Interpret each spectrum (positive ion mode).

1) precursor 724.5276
95.084		10
109.103		9
121.100		13
133.093		6
147.118		9 C11H15+
159.120		12
161.129		6
175.129		6
184.073		7 C5H15NO4P+
185.130		8
203.178		12 C15H23+
266.289		13
269.226		6 C20H29+
279.267		36 C19H35O+
337.276		25 C24H35N+•
361.274		100 C23H37O3+
362.276		27
364.257		31
365.274		8
438.295		9 C21H45NO6P+
484.280		7 C25H43NO6P+
563.369		11
Result: Composition C41H75NO7P+; not identified further. Class: Glycerophospholipids. Estimated probability 0.99. RT = 9.3 min

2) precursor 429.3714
85.103		7
109.103		14
135.118		9 C10H15+
137.059		7 C8H9O2+
137.096		7 C9H13O+
145.099		6
159.118		12
163.111		19 C11H15O+
165.091		100 C10H13O2+
166.095		8
177.092		18
177.126		7
179.102		10
187.109		10
191.106		14 C12H15O2+
203.104		8
203.140		13
205.120		15
205.158		6 C14H21O+
206.123		7
219.139		8
427.300		9
Result: Composition C29H49O2+; not identified further. Estimated probability 0.93. RT = 10.1 min

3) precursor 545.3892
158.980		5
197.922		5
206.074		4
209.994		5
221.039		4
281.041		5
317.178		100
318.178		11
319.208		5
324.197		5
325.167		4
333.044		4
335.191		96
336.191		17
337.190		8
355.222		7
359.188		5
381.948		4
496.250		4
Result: No confident match or formula. RT = 7.8 min

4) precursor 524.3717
81.069		2
104.107		15 C5H14NO+
123.116		2
124.997		1
166.062		2
184.073		100 C5H15NO4P+
185.077		7
216.918		2
234.922		1
267.165		2
275.155		1
293.171		2
303.180		2
340.218		1
341.306		5 C21H41O3+
342.283		1
356.039		1
362.145		2
385.075		1
417.305		1
506.362		3
524.367		19 C26H55NO7P+ (precursor)
Result: Level 3: LPC 18:0 | C26H54NO7P | [M+H]+. Branching and the place of the chain on the backbone are not determined. RT = 7.1 min

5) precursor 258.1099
86.096		9 C5H12N+
98.985		25 H4O4P+
104.107		45 C5H14NO+ choline
105.111		3
110.035		5
116.994		3
125.000		100 C2H6O4P+
125.029		2
126.003		3
128.045		2
143.011		3
166.063		6 C5H13NO3P+ (loss of C3H8O3)
181.026		1 C5H10O5P+ (loss of C3H11NO)
184.073		76 C5H15NO4P+ phosphocholine head group
185.076		4
258.109		4 C8H21NO6P+ (precursor)
Result: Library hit: Glycero-3-phosphocholine; C8H20NO6P; [M+H]+; C[N+](C)(C)CCOP(=O)([O-])OCC(O)CO. Belongs to Lipids and lipid-like molecules > Glycerophospholipids. RT = 0.3 min

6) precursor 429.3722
109.103		2
135.080		2
136.088		3
137.097		6 C9H13O+
149.096		10 C10H13O+
163.112		13 C11H15O+
164.083		16 C10H12O2+•
165.091		100 C10H13O2+
166.094		12
173.132		2
175.111		4
177.091		16 C11H13O2+
177.128		4
178.095		2
187.112		4 C13H15O+
189.127		3
191.106		13 C12H15O2+
201.128		3
205.122		16 C13H17O2+
219.138		7 C14H19O2+
233.154		3
429.373		6 C29H49O2+ (precursor)
Result: Likely formula C29H48O2 ([M+H]+, ion C29H49O2+). Class: Prenol lipids. Estimated probability 0.74. RT = 10.5 min.
Possible structures for C29H48O2 [M+H]+ (probability): C=C(C)CCCC(C)CCCC(C)CCCC1(C)CCc2c(C)c(O)c(C)c(C)c2O1 (0.30) | C=C(C)C(CCC(C)CCCC(C)C)CCC1(C)CCc2c(C)c(O)c(C)c(C)c2O1 (0.03) | something else (0.67)

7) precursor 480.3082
93.066		5
98.986		5
121.103		4
170.975		5
171.017		4
173.022		4 C3H10O6P+
211.967		4
216.977		4
222.017		4
239.134		4
265.255		4
287.009		6
308.294		18 C20H38NO+
308.379		4
328.865		5
339.223		4
339.288		100 C21H39O3+
340.290		53
357.058		4
396.780		4
422.438		4
427.333		4
Result: Fragments are those of a lysophosphatidylethanolamine. Mass fits LPE 18:1, C23H46NO7P, as [M+H]+. RT = 6.7 min

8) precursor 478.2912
95.087		13
109.101		11 C8H13+
109.117		6
121.097		9
133.100		12 C10H13+
149.010		10
167.024		13
177.166		6
177.993		5
179.031		5
211.099		6
247.127		9
264.235		5
303.149		12
306.274		7
316.145		5
321.157		9
337.275		100 C21H37O3+
338.280		28
369.202		6 C16H34O7P+
415.293		5
439.093		6
Result: [M+H]+ of LPE 18:2, C23H44NO7P (rule-based lipid annotation). RT = 6.2 min

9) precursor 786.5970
101.095		4
116.990		3
125.012		3
167.187		3
184.073		100 C5H15NO4P+
185.076		10
207.139		3
227.027		3
235.163		4
461.373		3
603.534		19 C39H71O4+
604.554		5
605.586		3
619.081		4
661.192		3
783.182		3
786.592		4 C44H85NO8P+ (precursor)
Result: Fragments are those of a phosphatidylcholine. Mass fits PC 36:2, C44H84NO8P, as [M+H]+. RT = 10.0 min

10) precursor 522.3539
79.062		4
104.105		18
120.990		4
125.002		4
132.062		3
157.119		4
167.026		4
182.960		5
184.074		100 C5H15NO4P+
187.021		4
198.954		3
201.014		4
248.893		3
265.251		3
269.935		4
307.090		3
355.215		5
357.229		4
370.906		3
374.844		3
407.081		3
522.352		13 C26H53NO7P+ (precursor)
Result: Composition C26H53NO7P+; not identified further. Class: Glycerophospholipids. Estimated probability 0.99. RT = 6.7 min

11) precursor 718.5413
95.085		5 C7H11+
97.100		4 C7H13+
184.072		19
195.171		4
239.235		7
247.239		5
248.246		6
265.252		5 C18H33O+
280.262		4
302.167		4
308.294		6 C20H38NO+
435.294		4
448.676		4
478.326		5
535.452		5 C37H59O2+
577.423		4
577.518		100 C37H69O4+
578.515		36 C36H68NO4+
579.517		7
603.530		6
715.588		10
716.595		10
Result: Composition C39H77NO8P+; not identified further. Class: Glycerophospholipids. Estimated probability 1.00. RT = 8.7 min

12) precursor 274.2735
88.075		3 C4H10NO+
103.094		2
106.088		3
107.088		1
149.066		1
151.036		1
167.039		1
180.099		1
181.040		3
194.943		1
196.856		1
201.047		1
212.241		4
220.091		1
230.251		3
233.963		1
237.102		2
239.134		1
256.263		25 C16H34NO+ (loss of H2O)
257.147		2
257.268		3
274.274		100 C16H36NO2+ (precursor)
Result: Likely formula C16H35NO2 ([M+H]+, ion C16H36NO2+). Estimated probability 0.90. RT = 5.3 min.
Possible structures (probability): Palmitic acid, CCCCCCCCCCCCCCCC(=O)O as [M+NH4]+ (0.17) | Lauryldiethanolamine, CCCCCCCCCCCCN(CCO)CCO as [M+H]+ (0.06) | something else (0.77)

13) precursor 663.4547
117.089		4
150.100		4
159.979		5
175.133		5
247.200		4
327.076		4 C18H16O4P+
384.152		4
439.203		42 C26H32O4P+
440.207		6
447.292		4
495.264		100 C30H40O4P+
496.268		39
513.268		4
551.327		80 C34H48O4P+
551.494		5
552.332		22
552.405		5
553.325		6
607.390		30 C38H56O4P+ (loss of C4H8)
608.389		14
621.427		7
663.456		7 C42H64O4P+ (precursor)
Result: C42H63O4P, seen as [M+H]+. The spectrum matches Tris(2,4-di-tert-butylphenyl)phosphate, CC(C)(C)c1ccc(OP(=O)(Oc2ccc(C(C)(C)C)cc2C(C)(C)C)Oc2ccc(C(C)(C)C)cc2C(C)(C)C)c(C(C)(C)C)c1 (MSI level 2). Class: Organic phosphoric acids and derivatives. RT = 11.1 min

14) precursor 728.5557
86.097		7 C5H12N+
109.101		3
123.114		3
133.082		3
146.981		6
163.148		3
184.074		100 C5H15NO4P+
185.081		4
307.292		3
337.276		23
338.274		10
339.291		7 C21H39O3+
363.288		4
367.317		3
393.292		3
406.115		3
542.491		11 C36H64NO2+
543.487		4
666.481		8
667.502		6
725.849		4
726.574		3
Result: Composition C41H79NO7P+; not identified further. Class: Glycerophospholipids. Estimated probability 0.94. RT = 8.9 min

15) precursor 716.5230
83.087		6
118.100		3
119.092		4
123.116		6 C9H15+
135.120		3
149.133		3
165.163		4
173.130		3
184.073		10 C5H15NO4P+
239.235		10
240.243		3
263.230		6
282.280		4 C18H36NO+
306.278		3
308.291		3
337.289		4
339.288		5 C21H39O3+
575.502		100 C37H67O4+
576.504		29
577.517		38 C37H69O4+
578.519		14
649.245		3
Result: Composition C39H75NO8P+; not identified further. Class: Glycerophospholipids. Estimated probability 1.00. RT = 9.1 min

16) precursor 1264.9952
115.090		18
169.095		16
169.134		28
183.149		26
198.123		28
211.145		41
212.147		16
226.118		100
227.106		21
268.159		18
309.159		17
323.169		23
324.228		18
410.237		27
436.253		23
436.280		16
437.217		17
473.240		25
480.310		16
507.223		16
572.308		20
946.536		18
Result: Not annotated. RT = 5.0 min

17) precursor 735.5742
184.073		11 C9H12O4+•
379.281		100 C21H40NaO4+
380.285		21
381.288		2
Result: Composition C42H80NaO8+; not identified further. Class: Glycerolipids. Estimated probability 0.95. RT = 8.1 min

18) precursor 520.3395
83.089		2
86.093		2
104.107		20 C5H14NO+
125.000		2
175.156		1
184.074		100 C5H15NO4P+
185.076		4
186.075		2
221.018		1
224.941		1
258.112		4 C15H16NO3+
337.273		5 C21H37O3+
339.281		1
351.067		1
380.962		1
425.008		1
437.233		2
465.163		1
481.222		1
482.016		1
502.329		6 C26H49NO6P+ (loss of H2O)
520.338		14 C26H51NO7P+ (precursor)
Result: LPC 18:2, C26H50NO7P, [M+H]+; lysophosphatidylcholine by its class-specific fragments. RT = 6.3 min

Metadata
Sample origin: Homo sapiens
Mass spectrometer: maXis
Method: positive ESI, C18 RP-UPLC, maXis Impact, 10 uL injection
Extract: methanol-water (4:1)
Clinical group: healthy
Material: breast milk
Accession: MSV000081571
